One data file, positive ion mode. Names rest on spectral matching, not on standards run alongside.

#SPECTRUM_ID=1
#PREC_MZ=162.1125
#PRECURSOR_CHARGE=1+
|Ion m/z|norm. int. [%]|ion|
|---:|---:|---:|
|43.0191|7||
|57.0345|14||
|60.0802|26|C3H10N+|
|68.0495|15|C4H6N+ (loss of C3H10O3)|
|78.0326|23||
|85.0276|21|C4H5O2+ (loss of C3H11NO)|
|102.0902|15||
|103.0384|100|C4H7O3+ (loss of C3H9N)|
|107.0861|18||
|118.0825|6||
|162.1088|14||
$$$$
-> Ion formula C7H16NO3+; adduct and structure open. (p = 1.00). tR 37.3 min.

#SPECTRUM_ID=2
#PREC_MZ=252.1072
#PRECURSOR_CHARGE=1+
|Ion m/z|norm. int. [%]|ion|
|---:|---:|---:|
|44.0496|35|C2H6N+|
|56.0502|18|C3H6N+|
|57.0339|21|C3H5O+|
|69.0343|19|C4H5O+|
|73.0524|20||
|90.0547|100|C3H8NO2+|
|97.0288|52|C5H5O2+|
|99.0423|22||
|102.0537|53||
|110.0612|29||
|113.0235|17|C5H5O3+|
|126.0537|23||
|127.0371|28||
|128.0695|17|C6H10NO2+|
|143.0569|46||
|161.0668|16||
|168.0644|31|C8H10NO3+ (loss of CH8O4)|
|170.0810|88|C8H12NO3+ (loss of CH6O4)|
|188.0896|97||
|196.9624|15||
|216.0850|85||
|234.0943|41||
$$$$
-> C9H18NO7+; most likely C9H17NO7 as [M+H]+. No structure assigned. Class: Carboxylic acids and derivatives. (p = 0.95). tR 36.7 min.
Structure candidates for C9H17NO7 [M+H]+, most likely first: N-(1-Deoxy-1-fructosyl)alanine, CC(NCC1(O)OC(CO)C(O)C1O)C(=O)O (0.17) | N-(1-deoxy-fructopyranos-1-yl)-alanine betaine, CC(NCC1(O)OCC(O)C(O)C1O)C(=O)O (0.11) | CC(NCC(=O)C(O)C(O)C(O)CO)C(=O)O (0.06) | CC(NC(C=O)C(O)C(O)C(O)CO)C(=O)O (0.04) | CC(NC1(CO)OCC(O)C(O)C1O)C(=O)O (0.04) | none of these (0.58)

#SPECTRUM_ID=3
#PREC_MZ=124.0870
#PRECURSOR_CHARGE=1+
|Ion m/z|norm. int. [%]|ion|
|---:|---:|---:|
|42.0343|61|C2H4N+ (loss of C4H6N2)|
|53.0389|12|C4H5+ (loss of C2H5N3)|
|66.0335|20|C4H4N+ (loss of C2H6N2)|
|69.0446|7|C3H5N2+ (loss of C3H5N)|
|83.0597|54|C4H7N2+ (loss of C2H3N)|
|107.0567|10||
|124.0858|100|precursor|
$$$$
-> Ion formula C6H10N3+; adduct and structure open. (p = 1.00). tR 37.6 min.

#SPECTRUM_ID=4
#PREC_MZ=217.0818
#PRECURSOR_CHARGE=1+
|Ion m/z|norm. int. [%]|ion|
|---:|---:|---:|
|44.0492|45|C2H6N+|
|56.0497|100|C3H6N+|
|58.0659|7|C3H8N+|
|70.0640|17||
|71.0592|30||
|84.0802|60|C5H10N+|
|98.0835|66||
|99.0869|8||
|102.0546|96|C4H8NO2+|
|112.0994|27||
|114.0578|15||
|116.0714|18|C5H10NO2+|
|143.0804|78|C6H11N2O2+ (loss of C2H2O3)|
|159.1108|8||
|189.0875|78|C7H13N2O4+ (loss of CO)|
|199.0694|25||
|200.1998|8||
$$$$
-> C8H13N2O5+; most likely C8H12N2O5 as [M+H]+. No structure assigned. Class: Carboxylic acids and derivatives. (p = 0.88). tR 38.0 min.
Structure candidates, most likely first: 2-[4-(carboxymethyl)-3-oxopiperazin-1-yl]acetic acid, O=C(O)CN1CCN(CC(=O)O)C(=O)C1 as [M+H]+ (0.39) | Ethylenediaminetriacetic acid, O=C(O)CNCCN(CC(=O)O)CC(=O)O as [M+H-H2O]+ (0.10) | none of these (0.51)

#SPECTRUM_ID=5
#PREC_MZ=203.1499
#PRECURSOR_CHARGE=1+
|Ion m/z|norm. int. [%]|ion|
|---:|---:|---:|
|70.0654|100|C4H8N+|
|71.0489|8||
|71.0607|26|C3H7N2+|
|72.0804|5|C4H10N+|
|88.0875|16|C3H10N3+|
|115.0860|9|C5H11N2O+ (loss of C3H8N2O)|
|116.0701|37|C5H10NO2+ (piece *CCCC(N)C(=O)O)|
|158.1260|5||
|172.1071|5|C7H14N3O2+ (loss of CH5N)|
$$$$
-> C8H18N4O2, seen as [M+H]+. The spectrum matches Symmetric dimethylarginine, CN=C(NC)NCCCC(N)C(=O)O (MSI level 2). (Organic acids and derivatives > Carboxylic acids and derivatives). tR 37.8 min.

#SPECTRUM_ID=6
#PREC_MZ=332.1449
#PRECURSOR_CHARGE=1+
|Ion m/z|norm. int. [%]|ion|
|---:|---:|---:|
|81.0336|21|C5H5O+|
|82.0381|13||
|96.0667|14||
|109.0764|32|C6H9N2+|
|111.0420|17|C4H5N3O+•|
|122.0707|21|C6H8N3+|
|123.0777|16||
|124.0857|16||
|138.1005|17||
|168.1129|18|C8H14N3O+|
|170.0908|47||
|175.0860|18|C10H11N2O+|
|204.1135|100|C11H14N3O+|
|208.1040|16||
|234.1212|80||
|236.0498|24|C6H10N3O7+ (loss of C7H12)|
|252.1331|97|C12H18N3O3+ (loss of CH4O4)|
|268.1260|31||
|270.1393|55||
|297.1240|20||
|314.0815|19||
|332.1468|21|precursor|
$$$$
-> C13H22N3O7+; most likely C13H21N3O7 as [M+H]+. No structure assigned. (p = 0.95). tR 37.4 min.
Structure candidates for C13H21N3O7 [M+H]+, most likely first: Cn1cnc(CC(NCC(=O)C(O)C(O)C(O)CO)C(=O)O)c1 (in silico) (0.08) | Cn1cnc(CC(NCC2(O)OC(CO)C(O)C2O)C(=O)O)c1 (in silico) (0.04) | none of these (0.88)

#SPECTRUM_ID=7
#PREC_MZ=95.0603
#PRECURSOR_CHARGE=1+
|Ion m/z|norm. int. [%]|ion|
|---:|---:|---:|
|40.0178|10|C2H2N+ (loss of C3H5N)|
|41.0393|82|C3H5+ (loss of C2H2N2)|
|42.0331|7|C2H4N+ (loss of C3H3N)|
|54.0343|5|C3H4N+ (loss of C2H3N)|
|67.0402|7||
|68.0501|86|C4H6N+ (loss of HCN)|
|95.0600|100|precursor|
$$$$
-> C5H7N2+; most likely C5H6N2 as [M+H]+. No structure assigned. (p = 0.99). tR 38.1 min.

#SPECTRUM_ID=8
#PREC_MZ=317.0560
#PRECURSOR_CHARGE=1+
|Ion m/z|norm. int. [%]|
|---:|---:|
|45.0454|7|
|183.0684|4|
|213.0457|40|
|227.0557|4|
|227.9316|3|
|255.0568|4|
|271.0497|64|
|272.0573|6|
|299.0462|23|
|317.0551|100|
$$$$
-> No annotation. tR 37.5 min.

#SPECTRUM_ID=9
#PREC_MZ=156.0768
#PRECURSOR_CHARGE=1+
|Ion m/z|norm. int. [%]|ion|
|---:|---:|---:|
|82.0531|7||
|83.0606|24|C4H7N2+ (piece *Cc1c[nH]cn1)|
|93.0445|18|C5H5N2+ (loss of CH5NO2)|
|95.0605|10|C5H7N2+ (loss of CH3NO2)|
|110.0714|100|C5H8N3+ histidine immonium|
$$$$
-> Level 2: histidine | C6H9N3O2 | [M+H]+ | NC(Cc1c[nH]cn1)C(=O)O. Class: Organic acids and derivatives / Carboxylic acids and derivatives. tR 37.8 min.

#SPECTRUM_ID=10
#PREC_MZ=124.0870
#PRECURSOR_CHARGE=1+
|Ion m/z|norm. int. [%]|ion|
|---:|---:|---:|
|42.0346|94|C2H4N+ (loss of C4H6N2)|
|66.0339|27|C4H4N+ (loss of C2H6N2)|
|83.0597|53|C4H7N2+ (loss of C2H3N)|
|105.9508|4||
|107.0586|6||
|124.0866|100|precursor|
$$$$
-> Ion formula C6H10N3+; adduct and structure open. (p = 0.98). tR 37.1 min.

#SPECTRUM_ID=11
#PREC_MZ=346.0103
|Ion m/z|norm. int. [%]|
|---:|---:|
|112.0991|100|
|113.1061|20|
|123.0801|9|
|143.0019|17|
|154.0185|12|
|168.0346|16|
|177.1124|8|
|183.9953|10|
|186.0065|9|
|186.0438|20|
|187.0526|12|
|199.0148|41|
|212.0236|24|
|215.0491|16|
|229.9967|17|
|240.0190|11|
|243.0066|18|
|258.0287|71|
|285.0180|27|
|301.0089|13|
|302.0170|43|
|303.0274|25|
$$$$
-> No confident match or formula. tR 37.7 min.

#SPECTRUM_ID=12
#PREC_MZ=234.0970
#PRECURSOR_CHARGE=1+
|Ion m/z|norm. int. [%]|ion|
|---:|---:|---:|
|44.0502|71|C2H6N+|
|45.0347|22||
|56.0497|100|C3H6N+|
|69.0332|32|C4H5O+|
|74.0598|43|C3H8NO+|
|79.0545|19|C6H7+|
|84.0445|20|C4H6NO+|
|85.0274|19|C4H5O2+|
|86.0596|19|C4H8NO+|
|87.0317|52||
|90.0551|42|C3H8NO2+|
|97.0283|63|C5H5O2+|
|102.0549|68|C4H8NO2+|
|112.0395|66|C5H6NO2+|
|122.0603|19|C7H8NO+|
|125.0457|20||
|143.0578|83||
|161.0670|21||
|168.0625|18||
|170.0787|40||
|188.0903|88||
|216.0858|76|C9H14NO5+ (loss of H2O)|
$$$$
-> Ion formula C9H16NO6+; adduct and structure open. Class: Carboxylic acids and derivatives. (p = 1.00). tR 36.6 min.

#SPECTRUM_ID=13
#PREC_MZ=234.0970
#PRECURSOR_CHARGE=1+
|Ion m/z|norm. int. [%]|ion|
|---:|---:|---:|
|44.0498|75|C2H6N+|
|56.0493|88|C3H6N+|
|59.0376|41||
|69.0337|85|C4H5O+|
|69.0695|48|C5H9+|
|74.0620|35||
|84.0455|39||
|85.0285|38|C4H5O2+|
|86.0595|30|C4H8NO+|
|87.0303|39||
|90.0549|56|C3H8NO2+|
|97.0285|54|C5H5O2+|
|97.0524|38||
|102.0538|68||
|122.0604|41|C7H8NO+|
|127.0377|56||
|143.0567|76||
|145.0515|31|C9H7NO+•|
|170.0819|85|C8H12NO3+ (loss of CH2O2 + H2O)|
|188.0907|86|C8H14NO4+ (loss of CH2O2)|
|216.0856|100|C9H14NO5+ (loss of H2O)|
|234.0949|31|precursor|
$$$$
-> Ion formula C9H16NO6+; adduct and structure open. Class: Carboxylic acids and derivatives. (p = 0.99). tR 37.1 min.

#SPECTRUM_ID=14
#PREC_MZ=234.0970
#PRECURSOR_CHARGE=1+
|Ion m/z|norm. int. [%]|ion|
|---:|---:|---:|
|44.0498|70|C2H6N+|
|56.0496|62|C3H6N+|
|59.0350|14||
|74.0608|67|C3H8NO+|
|84.0445|20|C4H6NO+|
|85.0276|17|C4H5O2+|
|86.0615|43||
|87.0325|40||
|90.0555|45|C3H8NO2+|
|97.0279|56|C5H5O2+|
|99.0429|17||
|102.0545|64|C4H8NO2+|
|112.0377|19||
|122.0615|19||
|126.0554|14|C6H8NO2+|
|143.0572|52||
|152.0697|13|C8H10NO2+ (loss of CH6O4)|
|161.0657|26||
|170.0797|43||
|170.0934|21||
|188.0909|100|C8H14NO4+ (loss of CH2O2)|
|216.0872|71|C9H14NO5+ (loss of H2O)|
$$$$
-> Ion formula C9H16NO6+; adduct and structure open. Class: Carboxylic acids and derivatives. (p = 0.99). tR 37.1 min.

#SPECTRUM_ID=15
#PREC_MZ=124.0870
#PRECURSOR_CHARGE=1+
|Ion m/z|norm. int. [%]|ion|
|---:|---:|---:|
|42.0343|100|C2H4N+ (loss of C4H6N2)|
|56.0499|6|C3H6N+ (loss of C3H4N2)|
|83.0605|74|C4H7N2+ (loss of C2H3N)|
|107.0608|6|C6H7N2+ (loss of NH3)|
|124.0868|85|precursor|
$$$$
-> Ion formula C6H10N3+; adduct and structure open. (p = 0.98). tR 37.0 min.

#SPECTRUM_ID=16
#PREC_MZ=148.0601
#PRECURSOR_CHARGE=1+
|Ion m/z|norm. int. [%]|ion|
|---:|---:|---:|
|41.0385|11|C3H5+|
|56.0500|27|C3H6N+ (loss of C2H4O4)|
|84.0446|100|C4H6NO+ (loss of CH2O2 + H2O)|
|85.0277|9|C4H5O2+ (loss of CH5NO2)|
|102.0557|14|C4H8NO2+ (loss of CH2O2)|
$$$$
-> C5H9NO4, seen as [M+H]+. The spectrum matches glutamic acid, NC(CCC(=O)O)C(=O)O (MSI level 2). Class: Organic acids and derivatives > Carboxylic acids and derivatives. tR 37.9 min.

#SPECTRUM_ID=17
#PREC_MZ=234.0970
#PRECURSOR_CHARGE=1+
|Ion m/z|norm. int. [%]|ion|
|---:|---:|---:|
|42.0340|33|C2H4N+|
|44.0502|28|C2H6N+|
|57.0326|16|C3H5O+|
|72.0458|40||
|84.0447|59|C4H6NO+|
|86.0596|13|C4H8NO+|
|90.0538|24||
|96.0428|13||
|97.0276|28|C5H5O2+|
|99.0458|16||
|102.0543|26|C4H8NO2+|
|106.0635|12||
|110.0611|14||
|112.0387|11|C5H6NO2+|
|127.0385|22|C6H7O3+|
|132.0640|22||
|143.0533|20||
|149.0968|20||
|150.0881|17||
|156.0653|15|C7H10NO3+ (loss of C2H6O3)|
|170.0809|65|C8H12NO3+ (loss of CH2O2 + H2O)|
|216.0860|100|C9H14NO5+ (loss of H2O)|
$$$$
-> Ion formula C9H16NO6+; adduct and structure open. (p = 0.95). tR 37.7 min.
Structure candidates, most likely first: CC(=O)OC(CO)C(OC(C)=O)C(N)C=O as [M+H]+ (0.14) | Muramic acid, CC(OC1C(N)C(O)OC(CO)C1O)C(=O)O as [M+H-H2O]+ (0.06) | CC(OC(C(N)C=O)C(O)C(O)CO)C(=O)O as [M+H-H2O]+ (0.04) | none of these (0.76)

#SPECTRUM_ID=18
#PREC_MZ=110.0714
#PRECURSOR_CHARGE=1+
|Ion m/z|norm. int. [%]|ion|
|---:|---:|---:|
|56.0499|65|C3H6N+ (loss of C2H2N2)|
|66.0336|8|C4H4N+ (loss of CH4N2)|
|82.0529|15||
|83.0606|100|C4H7N2+ (loss of HCN)|
|93.0456|41|C5H5N2+ (loss of NH3)|
|110.0713|29|precursor|
$$$$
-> Ion formula C5H8N3+; adduct and structure open. May be an in-source fragment. (p = 1.00). tR 37.7 min.

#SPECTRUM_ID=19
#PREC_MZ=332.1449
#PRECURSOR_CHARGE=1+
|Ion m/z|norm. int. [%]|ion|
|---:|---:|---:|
|91.0543|7|C7H7+|
|95.0606|30|C5H7N2+|
|97.0747|11||
|109.0747|27||
|110.0704|12|C5H8N3+|
|124.0846|19||
|125.0726|8||
|126.0752|9||
|137.0580|7||
|138.1016|13|C7H12N3+|
|166.0951|10||
|170.0911|24||
|178.0984|10||
|179.0791|7||
|187.1433|14|C9H19N2O2+|
|204.1109|100||
|216.1083|17||
|234.1212|31||
|252.1338|71|C12H18N3O3+ (loss of CH4O4)|
|270.1428|40||
|314.0843|6||
|332.1427|5|precursor|
$$$$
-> C13H22N3O7+; most likely C13H21N3O7 as [M+H]+. No structure assigned. (p = 0.97). tR 37.9 min.
Structure candidates for C13H21N3O7 [M+H]+, most likely first: Cn1cnc(CC(NCC(=O)C(O)C(O)C(O)CO)C(=O)O)c1 (in silico) (0.08) | Cn1cnc(CC(NCC2(O)OC(CO)C(O)C2O)C(=O)O)c1 (in silico) (0.04) | none of these (0.88)

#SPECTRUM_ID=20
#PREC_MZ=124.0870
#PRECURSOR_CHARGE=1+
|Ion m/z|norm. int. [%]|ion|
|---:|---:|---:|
|42.0345|65|C2H4N+ (loss of C4H6N2)|
|66.0362|3||
|83.0607|52|C4H7N2+ (loss of C2H3N)|
|93.0419|4||
|107.0590|5||
|124.0865|100|precursor|
$$$$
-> Ion formula C6H10N3+; adduct and structure open. (p = 0.98). tR 37.6 min.

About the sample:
Organism or sample type: Homo sapiens
Mass spectrometer: 6545 Q-TOF LC/MS
Dose: 10 uL injection
Title: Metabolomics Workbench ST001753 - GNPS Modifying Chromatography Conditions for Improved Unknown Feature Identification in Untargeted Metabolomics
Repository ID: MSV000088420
